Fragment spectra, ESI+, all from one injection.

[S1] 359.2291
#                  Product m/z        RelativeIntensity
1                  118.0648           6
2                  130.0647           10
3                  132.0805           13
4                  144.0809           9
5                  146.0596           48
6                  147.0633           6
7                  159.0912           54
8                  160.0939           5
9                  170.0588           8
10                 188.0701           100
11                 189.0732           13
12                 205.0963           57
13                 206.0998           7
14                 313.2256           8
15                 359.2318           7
C10:0 N-Acyl Tryptophan, CCCCCCCCCC(=O)NC(Cc1c[nH]c2ccccc12)C(=O)O; C21H30N2O3, [M+H]+. No standard was run. Eluted at 11.0 min.
Possible structures for C21H30N2O3 [M+H]+ (probability): C10:0 N-Acyl Tryptophan, CCCCCCCCCC(=O)NC(Cc1c[nH]c2ccccc12)C(=O)O, p=91%; other, p=9%
Assigned peaks: m/z 118.0648 C8H8N+ (*c1c[nH]c2ccccc12); m/z 130.0647 C9H8N+ indolylmethyl (quinolinium); m/z 132.0805 C9H10N+ (*Cc1c[nH]c2ccccc12); m/z 144.0809 C10H10N+; m/z 146.0596 C9H8NO+; m/z 159.0912 C10H11N2+ tryptophan immonium; m/z 170.0588 C11H8NO+; m/z 188.0701 C11H10NO2+ (*C(Cc1c[nH]c2ccccc12)C(=O)O); m/z 205.0963 C11H13N2O2+ (*NC(Cc1c[nH]c2ccccc12)C(=O)O); m/z 313.2256 C20H29N2O+ loss of CH2O2; m/z 359.2318 precursor

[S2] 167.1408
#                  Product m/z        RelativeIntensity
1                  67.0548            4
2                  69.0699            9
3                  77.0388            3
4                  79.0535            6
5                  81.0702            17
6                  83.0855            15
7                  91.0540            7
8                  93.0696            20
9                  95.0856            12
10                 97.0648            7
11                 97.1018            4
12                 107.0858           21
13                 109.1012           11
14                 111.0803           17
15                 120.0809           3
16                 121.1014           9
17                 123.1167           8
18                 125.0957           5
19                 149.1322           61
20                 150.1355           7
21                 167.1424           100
Ion formula C11H19O+; adduct and structure open. Eluted at 10.6 min.
Assigned peaks: m/z 67.0548 C5H7+; m/z 69.0699 C5H9+ loss of C6H10O; m/z 77.0388 C6H5+ loss of C5H14O; m/z 79.0535 C6H7+ loss of C5H12O; m/z 81.0702 C6H9+ loss of C5H10O; m/z 83.0855 C6H11+ loss of C5H8O; m/z 91.0540 C7H7+ loss of C4H12O; m/z 93.0696 C7H9+ loss of C4H10O; m/z 95.0856 C7H11+ loss of C4H8O; m/z 97.0648 C6H9O+ loss of C5H10; m/z 97.1018 C7H13+ loss of C4H6O; m/z 107.0858 C8H11+ loss of C3H8O; m/z 109.1012 C8H13+ loss of C3H6O; m/z 111.0803 C7H11O+ loss of C4H8; m/z 121.1014 C9H13+ loss of C2H6O; m/z 123.1167 C9H15+ loss of C2H4O; m/z 125.0957 C8H13O+ loss of C3H6; m/z 149.1322 C11H17+ loss of H2O; m/z 167.1424 precursor

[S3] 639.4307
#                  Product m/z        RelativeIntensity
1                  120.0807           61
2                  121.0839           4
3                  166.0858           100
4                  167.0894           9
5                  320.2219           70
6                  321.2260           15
Ion formula C38H59N2O6+; adduct and structure open. Class: Carboxylic acids and derivatives. Eluted at 11.4 min.
Assigned peaks: m/z 120.0807 C8H10N+; m/z 166.0858 C9H12NO2+; m/z 320.2219 C19H30NO3+

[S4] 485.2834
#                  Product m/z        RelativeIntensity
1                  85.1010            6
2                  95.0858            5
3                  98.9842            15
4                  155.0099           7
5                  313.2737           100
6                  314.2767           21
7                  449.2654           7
Lipid LPG 16:0 (C22H45O9P, [M+H]+); chains and positions are not fixed. Eluted at 11.6 min.
Assigned peaks: m/z 85.1010 C6H13+; m/z 95.0858 C7H11+; m/z 98.9842 H4O4P+; m/z 155.0099 C3H8O5P+; m/z 313.2737 C19H37O3+; m/z 449.2654 C22H42O7P+ loss of 2 H2O

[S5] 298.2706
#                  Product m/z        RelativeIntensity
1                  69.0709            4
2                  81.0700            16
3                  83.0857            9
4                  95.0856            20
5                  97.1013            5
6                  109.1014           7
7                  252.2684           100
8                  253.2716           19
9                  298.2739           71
Ion C18H36NO2+, likely [M+H]+ of C18H35NO2; structure open. Eluted at 11.2 min.
Possible structures for C18H35NO2 [M+H]+ (probability): 2-aminooctadec-9-enoic acid, CCCCCCCCC=CCCCCCCC(N)C(=O)O, p=41%; 6-dodecylpiperidine-2-carboxylic acid, CCCCCCCCCCCCC1CCCC(C(=O)O)N1, p=6%; other, p=53%
Assigned peaks: m/z 69.0709 C5H9+; m/z 81.0700 C6H9+; m/z 83.0857 C6H11+; m/z 95.0856 C7H11+; m/z 97.1013 C7H13+; m/z 109.1014 C8H13+; m/z 252.2684 C17H34N+ loss of CH2O2; m/z 298.2739 precursor

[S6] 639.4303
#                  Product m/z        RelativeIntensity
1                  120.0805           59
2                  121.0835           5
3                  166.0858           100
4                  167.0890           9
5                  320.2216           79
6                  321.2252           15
Ion formula C38H59N2O6+; adduct and structure open. Eluted at 11.3 min.
Assigned peaks: m/z 120.0805 C8H10N+; m/z 166.0858 C9H12NO2+; m/z 320.2216 C19H30NO3+

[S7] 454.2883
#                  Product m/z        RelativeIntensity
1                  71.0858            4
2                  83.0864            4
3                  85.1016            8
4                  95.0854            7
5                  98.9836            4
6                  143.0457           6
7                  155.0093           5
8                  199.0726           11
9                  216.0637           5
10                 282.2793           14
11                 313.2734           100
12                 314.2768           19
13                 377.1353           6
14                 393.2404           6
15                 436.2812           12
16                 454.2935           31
Tentative: LPE 16:0 (C21H44NO7P, [M+H]+). Branching and the place of the chain on the backbone are not determined. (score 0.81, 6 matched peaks). Eluted at 11.6 min.
Assigned peaks: m/z 282.2793 C18H36NO+; m/z 313.2734 C19H37O3+; m/z 393.2404 C19H38O6P+ loss of C2H7NO; m/z 436.2812 C21H43NO6P+ loss of H2O; m/z 454.2935 precursor

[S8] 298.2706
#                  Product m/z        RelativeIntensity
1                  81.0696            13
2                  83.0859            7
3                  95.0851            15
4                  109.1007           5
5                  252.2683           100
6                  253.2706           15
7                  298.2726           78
Ion C18H36NO2+, likely [M+H]+ of C18H35NO2; structure open. Eluted at 11.2 min.
Possible structures for C18H35NO2 [M+H]+ (probability): 2-aminooctadec-9-enoic acid, CCCCCCCCC=CCCCCCCC(N)C(=O)O, p=41%; 6-dodecylpiperidine-2-carboxylic acid, CCCCCCCCCCCCC1CCCC(C(=O)O)N1, p=6%; other, p=53%
Assigned peaks: m/z 81.0696 C6H9+; m/z 83.0859 C6H11+; m/z 95.0851 C7H11+; m/z 109.1007 C8H13+; m/z 252.2683 C17H34N+ loss of CH2O2; m/z 298.2726 precursor

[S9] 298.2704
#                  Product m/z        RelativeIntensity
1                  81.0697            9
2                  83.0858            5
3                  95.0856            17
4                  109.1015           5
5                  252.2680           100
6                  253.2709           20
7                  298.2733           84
Ion C18H36NO2+, likely [M+H]+ of C18H35NO2; structure open. Eluted at 11.2 min.
Possible structures for C18H35NO2 [M+H]+ (probability): 2-aminooctadec-9-enoic acid, CCCCCCCCC=CCCCCCCC(N)C(=O)O, p=41%; 6-dodecylpiperidine-2-carboxylic acid, CCCCCCCCCCCCC1CCCC(C(=O)O)N1, p=6%; other, p=53%
Assigned peaks: m/z 81.0697 C6H9+; m/z 83.0858 C6H11+; m/z 95.0856 C7H11+; m/z 109.1015 C8H13+; m/z 252.2680 C17H34N+ loss of CH2O2; m/z 298.2733 precursor

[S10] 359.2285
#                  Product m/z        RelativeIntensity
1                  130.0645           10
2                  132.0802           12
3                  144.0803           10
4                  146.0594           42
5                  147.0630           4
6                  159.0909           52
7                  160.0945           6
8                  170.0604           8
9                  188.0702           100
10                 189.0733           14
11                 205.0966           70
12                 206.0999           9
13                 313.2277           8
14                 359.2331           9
C10:0 N-Acyl Tryptophan, CCCCCCCCCC(=O)NC(Cc1c[nH]c2ccccc12)C(=O)O; C21H30N2O3, [M+H]+. No standard was run. Eluted at 11.0 min.
Possible structures for C21H30N2O3 [M+H]+ (probability): C10:0 N-Acyl Tryptophan, CCCCCCCCCC(=O)NC(Cc1c[nH]c2ccccc12)C(=O)O, p=91%; other, p=9%
Assigned peaks: m/z 130.0645 C9H8N+ indolylmethyl (quinolinium); m/z 132.0802 C9H10N+ (*Cc1c[nH]c2ccccc12); m/z 144.0803 C10H10N+; m/z 146.0594 C9H8NO+; m/z 159.0909 C10H11N2+ tryptophan immonium; m/z 170.0604 C11H8NO+; m/z 188.0702 C11H10NO2+ (*C(Cc1c[nH]c2ccccc12)C(=O)O); m/z 205.0966 C11H13N2O2+ (*NC(Cc1c[nH]c2ccccc12)C(=O)O); m/z 313.2277 C20H29N2O+ loss of CH2O2; m/z 359.2331 precursor

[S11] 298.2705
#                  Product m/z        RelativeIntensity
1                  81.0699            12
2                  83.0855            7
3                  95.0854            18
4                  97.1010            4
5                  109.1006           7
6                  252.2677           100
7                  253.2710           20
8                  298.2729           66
Ion C18H36NO2+, likely [M+H]+ of C18H35NO2; structure open. Eluted at 11.0 min.
Possible structures for C18H35NO2 [M+H]+ (probability): 2-aminooctadec-9-enoic acid, CCCCCCCCC=CCCCCCCC(N)C(=O)O, p=41%; 6-dodecylpiperidine-2-carboxylic acid, CCCCCCCCCCCCC1CCCC(C(=O)O)N1, p=6%; other, p=53%
Assigned peaks: m/z 81.0699 C6H9+; m/z 83.0855 C6H11+; m/z 95.0854 C7H11+; m/z 97.1010 C7H13+; m/z 109.1006 C8H13+; m/z 252.2677 C17H34N+ loss of CH2O2; m/z 298.2729 precursor

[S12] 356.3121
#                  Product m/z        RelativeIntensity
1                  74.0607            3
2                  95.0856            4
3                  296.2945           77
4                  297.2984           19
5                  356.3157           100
Ion C21H42NO3+, likely [M+H]+ of C21H41NO3; structure open. Eluted at 11.6 min.
Assigned peaks: m/z 74.0607 C3H8NO+; m/z 95.0856 C7H11+; m/z 296.2945 C19H38NO+ loss of C2H4O2; m/z 356.3157 precursor

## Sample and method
Organism or sample type: Burkholderia
Instrument: impact
Run details: extract: ethyl acetate; medium: LB; time: 48 h
Project: Burkholderia trimethoprim LB
Repository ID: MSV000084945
